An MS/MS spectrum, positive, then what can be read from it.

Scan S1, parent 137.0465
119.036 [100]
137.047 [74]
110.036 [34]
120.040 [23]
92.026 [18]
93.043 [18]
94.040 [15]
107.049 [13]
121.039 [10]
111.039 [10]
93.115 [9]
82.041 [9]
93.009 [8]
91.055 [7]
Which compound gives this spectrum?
C5H5N4O+; most likely C5H4N4O as [M+H]+. No structure assigned. Retention 22 s.
Annotated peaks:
- 137.047 C5H5N4O+ precursor
- 119.036 C5H3N4+ (loss of H2O)
- 110.036 C4H4N3O+ (loss of HCN)
- 94.040 C4H4N3+ (loss of HNCO)
- 93.009 C4HN2O+ (loss of CH4N2)
- 92.026 C4H2N3+ (loss of CH3NO)
- 82.041 C3H4N3+ (loss of C2HNO)
Candidates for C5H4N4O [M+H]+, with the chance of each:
- Allopurinol, Oc1ncnc2n[nH]cc12, p=7%
- Hypoxanthine, Oc1ncnc2nc[nH]c12, p=5%
- 9-hydroxypurine, On1cnc2cncnc21, p=4%
- not listed, p=84%

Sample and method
Acquired on: maXis
Run type: blank
Method: C18 reversed phase, positive mode, LC-MS/MS, maXis Impact
Project: Swab background analysis of catchall buccal swabs
MassIVE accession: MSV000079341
